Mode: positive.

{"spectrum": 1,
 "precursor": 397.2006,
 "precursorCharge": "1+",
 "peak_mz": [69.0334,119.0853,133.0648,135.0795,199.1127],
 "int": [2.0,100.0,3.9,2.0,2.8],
 "assignment": ["","C9H11+","","",""]}
The ion is C24H29O5+. Estimated probability 0.96. Elutes at 0.9 min. Energy setting: 30.
Candidates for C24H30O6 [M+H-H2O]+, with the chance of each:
  Dimethyldibenzylidene sorbitol, Cc1ccc(C2OC3COC(c4ccc(C)c(C)c4)OC3C(C(O)CO)O2)cc1C: 0.21
  Cc1ccc(C)c(C2OC3COC(c4cc(C)ccc4C)OC3C(C(O)CO)O2)c1: 0.07
  not listed: 0.72

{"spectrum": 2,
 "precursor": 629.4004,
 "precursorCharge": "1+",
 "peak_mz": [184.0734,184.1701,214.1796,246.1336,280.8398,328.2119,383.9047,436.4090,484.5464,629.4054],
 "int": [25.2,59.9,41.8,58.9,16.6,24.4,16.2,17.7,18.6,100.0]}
No confident match or formula. Elutes at 0.9 min. Energy setting: 30.

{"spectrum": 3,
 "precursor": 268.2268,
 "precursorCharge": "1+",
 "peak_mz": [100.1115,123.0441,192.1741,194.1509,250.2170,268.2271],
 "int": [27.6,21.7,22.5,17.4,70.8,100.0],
 "assignment": ["C6H14N+","C7H7O2+","C13H22N+ (C3H8O2 lost)","","C16H28NO+ (H2O lost)","C16H30NO2+ precursor"]}
The ion is C16H30NO2+. Estimated probability 1.00. Elutes at 0.9 min. Energy setting: 30.

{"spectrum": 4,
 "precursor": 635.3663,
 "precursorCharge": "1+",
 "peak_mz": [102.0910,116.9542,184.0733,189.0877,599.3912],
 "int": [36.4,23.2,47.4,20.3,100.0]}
Not annotated. Elutes at 0.9 min. Energy setting: 30.

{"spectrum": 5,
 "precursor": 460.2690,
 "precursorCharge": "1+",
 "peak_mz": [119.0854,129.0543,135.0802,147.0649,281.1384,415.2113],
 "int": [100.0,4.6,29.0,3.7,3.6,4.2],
 "assignment": ["C9H11+","C6H9O3+","C9H11O+","","","C24H31O6+ (C2H7N lost)"]}
Precursor ion composition C26H38NO6+; no structure assigned. Elutes at 1.0 min. Energy setting: 30.

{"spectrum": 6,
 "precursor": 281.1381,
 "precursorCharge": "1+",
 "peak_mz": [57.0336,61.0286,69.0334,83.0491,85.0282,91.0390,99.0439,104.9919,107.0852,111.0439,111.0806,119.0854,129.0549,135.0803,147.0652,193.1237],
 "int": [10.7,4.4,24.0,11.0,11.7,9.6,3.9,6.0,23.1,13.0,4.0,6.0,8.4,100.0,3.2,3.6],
 "assignment": ["C3H5O+","C2H5O2+","C4H5O+","C5H7O+","C4H5O2+","C3H7O3+","","","C8H11+","C6H7O2+","C7H11O+","C9H11+","C6H9O3+","C9H11O+","",""]}
The ion is C15H21O5+. Estimated probability 1.00. Elutes at 1.0 min. Energy setting: 30.
Candidates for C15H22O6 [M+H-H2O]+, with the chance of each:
  Cc1ccc(C2OC(CO)C(O)C(C(O)CO)O2)cc1C: 0.27
  Cc1ccc(C2OCC(O)C(C(O)C(O)CO)O2)cc1C: 0.09
  Cc1ccc(C2OCC(O)C(C(O)C(O)CO)O2)c(C)c1: 0.07
  not listed: 0.57

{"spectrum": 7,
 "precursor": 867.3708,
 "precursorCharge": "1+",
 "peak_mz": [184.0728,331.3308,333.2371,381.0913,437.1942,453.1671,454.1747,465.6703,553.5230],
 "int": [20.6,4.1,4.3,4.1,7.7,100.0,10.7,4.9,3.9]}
No annotation. Elutes at 1.0 min. Energy setting: 30.

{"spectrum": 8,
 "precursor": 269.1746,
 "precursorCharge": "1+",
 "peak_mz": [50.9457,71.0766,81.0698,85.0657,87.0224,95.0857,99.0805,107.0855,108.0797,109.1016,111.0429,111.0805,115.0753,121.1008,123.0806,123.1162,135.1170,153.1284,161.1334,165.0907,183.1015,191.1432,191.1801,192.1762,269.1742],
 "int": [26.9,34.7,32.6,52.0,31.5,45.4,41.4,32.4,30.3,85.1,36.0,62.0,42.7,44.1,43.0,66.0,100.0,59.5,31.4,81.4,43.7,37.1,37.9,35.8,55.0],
 "assignment": ["","","C6H9+","","","C7H11+","C6H11O+","C8H11+","","C8H13+","C6H7O2+","C7H11O+","C6H11O2+","C9H13+","C8H11O+","C9H15+","C10H15+","","","C10H13O2+","C10H15O3+ (C5H10O lost)","C13H19O+ (C2H6O3 lost)","","","C15H25O4+ precursor"]}
The ion is C15H25O4+. Estimated probability 0.96. Elutes at 1.0 min. Energy setting: 30.

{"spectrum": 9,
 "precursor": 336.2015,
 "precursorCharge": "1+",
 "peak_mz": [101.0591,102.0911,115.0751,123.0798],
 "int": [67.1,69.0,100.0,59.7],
 "assignment": ["C5H9O2+","C5H12NO+","C6H11O2+","C8H11O+"]}
The ion is C15H30NO7+. Another ion of the same compound would help confirm this. Estimated probability 0.96. Elutes at 1.0 min. Energy setting: 30.

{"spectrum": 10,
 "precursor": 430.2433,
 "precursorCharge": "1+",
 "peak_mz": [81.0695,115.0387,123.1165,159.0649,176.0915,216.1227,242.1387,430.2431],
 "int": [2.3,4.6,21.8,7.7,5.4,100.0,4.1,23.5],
 "assignment": ["","C5H7O3+","C9H15+","C7H11O4+","C7H14NO4+","C10H18NO4+","C12H20NO4+","C21H36NO8+ precursor"]}
The ion is C21H36NO8+. Likely class: Carboxylic acids and derivatives. Estimated probability 0.99. Elutes at 1.0 min. Energy setting: 30.

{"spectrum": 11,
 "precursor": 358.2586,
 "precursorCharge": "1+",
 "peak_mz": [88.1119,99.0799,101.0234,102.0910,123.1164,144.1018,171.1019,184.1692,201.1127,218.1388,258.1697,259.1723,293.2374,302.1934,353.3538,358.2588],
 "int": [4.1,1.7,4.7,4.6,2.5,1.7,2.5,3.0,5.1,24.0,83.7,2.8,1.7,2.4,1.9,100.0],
 "assignment": ["C5H14N+","","C4H5O3+","C5H12NO+","","","","","C10H17O4+","C10H20NO4+","C13H24NO4+","","","","","C19H36NO5+ precursor"]}
The ion is C19H36NO5+. Likely class: Fatty Acyls. Estimated probability 0.98. Elutes at 1.0 min. Energy setting: 30.

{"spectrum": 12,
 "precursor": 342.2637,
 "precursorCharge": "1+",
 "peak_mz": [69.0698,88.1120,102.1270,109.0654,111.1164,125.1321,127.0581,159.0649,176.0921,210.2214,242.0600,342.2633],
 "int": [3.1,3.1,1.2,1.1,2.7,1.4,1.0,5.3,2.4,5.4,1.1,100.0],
 "assignment": ["C5H9+","C5H14N+","C6H16N+","C7H9O+","C8H15+","C9H17+","","C7H11O4+","C7H14NO4+","C14H28N+","","C19H36NO4+ precursor"]}
The ion is C19H36NO4+. Estimated probability 0.97. Elutes at 1.0 min. Energy setting: 30.

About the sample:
Source: Caenorhabditis elegans
MS platform: Thermo Orbitrap ID-X Tribrid
Material: whole worms (day 1 adults)
Time: day 1 adult
Method: positive mode lipidomics, C18
Medium: NGM plates with OP50, 51 mM NaCl
Genotype: osm-8(dr170) mutant
This injection: sample source: C.Elegans tissue
Title: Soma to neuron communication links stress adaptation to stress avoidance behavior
